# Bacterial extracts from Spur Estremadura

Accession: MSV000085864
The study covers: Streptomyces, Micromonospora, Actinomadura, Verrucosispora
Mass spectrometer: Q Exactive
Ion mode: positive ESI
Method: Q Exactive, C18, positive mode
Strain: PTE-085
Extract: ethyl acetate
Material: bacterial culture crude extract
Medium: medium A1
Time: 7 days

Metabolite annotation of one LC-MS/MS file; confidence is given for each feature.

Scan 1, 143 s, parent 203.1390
(161.1283,1000) "C7H17N2O2+ (C2H2O lost)"
(84.0813,878) "C5H10N+"
(102.0917,216) "C5H12NO+"
(203.1386,135) "C9H19N2O3+ precursor"
(128.9509,42)
(114.0916,41) "C6H12NO+ (C3H7NO2 lost)"
(144.0808,39)
(129.9531,31)
(86.0969,30)
(161.9446,28)
Interpretation: C9H19N2O3+; most likely C9H18N2O3 as [M+H]+. No structure assigned. Class: Carboxylic acids and derivatives. Estimated probability 0.91.
Ranked candidates for C9H18N2O3 [M+H]+: CC(=O)NCCCCCN(O)C(C)=O (in silico): 0.21 | something else: 0.79

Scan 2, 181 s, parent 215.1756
(145.1335,1000) "C7H17N2O+ (C4H6O lost)"
(86.0970,641) "C5H12N+"
(128.1071,626) "C7H14NO+ (C4H9NO lost)"
(215.1754,558) "C11H23N2O2+ precursor"
(156.1382,222) "C9H18NO+ (C2H5NO lost)"
(173.1650,169) "C9H21N2O+ (C2H2O lost)"
(197.1649,50) "C11H21N2O+ (H2O lost)"
Interpretation: C11H23N2O2+; most likely C11H22N2O2 as [M+H]+. No structure assigned. Estimated probability 0.99.
Ranked candidates for C11H22N2O2 [M+H]+: CCCC(=O)NCCCCCNC(C)=O (in silico): 0.20 | something else: 0.80

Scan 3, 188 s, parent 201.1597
(156.1382,1000) "C9H18NO+ (CH3NO lost)"
(184.1331,495) "C10H18NO2+ (NH3 lost)"
(128.9508,159)
(129.9527,121)
(146.9612,94)
(147.9631,80)
(159.9634,76)
(135.9454,64)
(158.9611,47)
(85.0652,44) "C5H9O+"
Interpretation: C10H21N2O2+; most likely C10H20N2O2 as [M+H]+. No structure assigned. Estimated probability 0.94.
Ranked candidates for C10H20N2O2 [M+H]+: 2-(2,2-dimethylpropanoylamino)-3-methylbutanamide, CC(C)C(NC(=O)C(C)(C)C)C(N)=O: 0.09 | 3-methyl-2-(pentanoylamino)butanamide, CCCCC(=O)NC(C(N)=O)C(C)C: 0.04 | something else: 0.87

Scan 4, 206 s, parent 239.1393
(239.1390,1000) "C12H19N2O3+ precursor"
(121.0650,343) "C8H9O+"
(193.1335,307) "C11H17N2O+ (CH2O2 lost)"
(194.1175,296) "C11H16NO2+ (CH3NO lost)"
(138.0913,169) "C8H12NO+"
(221.1282,40) "C12H17N2O2+ (H2O lost)"
(175.1224,34) "C11H15N2+ (CH2O2 + H2O lost)"
(123.0912,29) "C7H11N2+"
(90.9769,27)
(165.1387,26) "C10H17N2+ (C2H2O3 lost)"
Interpretation: C12H19N2O3+; most likely C12H18N2O3 as [M+H]+. No structure assigned. Estimated probability 0.87.

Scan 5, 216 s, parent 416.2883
(89.0602,1000) "C4H9O2+"
(133.0860,661) "C6H13O3+"
(87.0446,209) "C4H7O2+"
(177.1124,153) "C8H17O4+"
(399.2584,134) "C18H39O9+ (NH3 lost)"
(147.1014,131) "C7H15O3+"
(103.0757,122) "C5H11O2+"
(131.0703,94) "C6H11O3+"
(191.1269,86) "C9H19O4+"
(306.7691,60)
Interpretation: C18H42NO9+; most likely C18H38O9 as [M+NH4]+. No structure assigned. Estimated probability 0.97.
Ranked candidates for C18H38O9 [M+NH4]+: CC(O)COC(C)COCCOCCOCCOCCOCCOCCO (in silico): 0.13 | COCCOCCOCCOCCOCCOCCOCCOCCCO: 0.05 | COCCOCCOCCOCCOCCOCCOCCOCCOC: 0.05 | CC(CO)OCC(C)OCCOCCOCCOCCOCCOCCO (in silico): 0.03 | something else: 0.74

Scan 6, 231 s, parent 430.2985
(89.0602,1000) "C4H9O2+"
(133.0860,608) "C6H13O3+"
(103.0758,279) "C5H11O2+"
(147.1013,257) "C7H15O3+"
(413.2741,151) "C19H41O9+ (NH3 lost)"
(87.0446,142) "C4H7O2+"
(412.3210,128)
(191.1284,125) "C9H19O4+"
(177.1123,113) "C8H17O4+"
(306.7731,83)
Interpretation: C19H44NO9+; most likely C19H40O9 as [M+NH4]+. No structure assigned. Estimated probability 0.96.

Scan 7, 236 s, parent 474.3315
(89.0602,1000) "C4H9O2+"
(133.0861,602) "C6H13O3+"
(103.0758,259) "C5H11O2+"
(87.0446,207) "C4H7O2+"
(147.1015,177) "C7H15O3+"
(177.1118,128) "C8H17O4+"
(306.7714,108)
(191.1278,92) "C9H19O4+"
(101.0600,80) "C5H9O2+"
(306.7335,71)
Interpretation: C21H48NO10+; most likely C21H44O10 as [M+NH4]+. No structure assigned. Class: Organooxygen compounds. Estimated probability 0.96.
Ranked candidates for C21H44O10 [M+NH4]+: CCOCCOCCOCCOCCOCCOCCOCCOCCOCCOC: 0.12 | something else: 0.88

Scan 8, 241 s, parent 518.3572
(89.0602,1000) "C4H9O2+"
(133.0861,705) "C6H13O3+"
(87.0447,210) "C4H7O2+"
(103.0755,156) "C5H11O2+"
(177.1118,150) "C8H17O4+"
(191.1275,120) "C9H19O4+"
(147.1015,109) "C7H15O3+"
(306.7589,104)
(306.7898,74)
(90.9774,58)
Interpretation: C23H52NO11+; most likely C23H48O11 as [M+NH4]+. No structure assigned. Estimated probability 0.95.
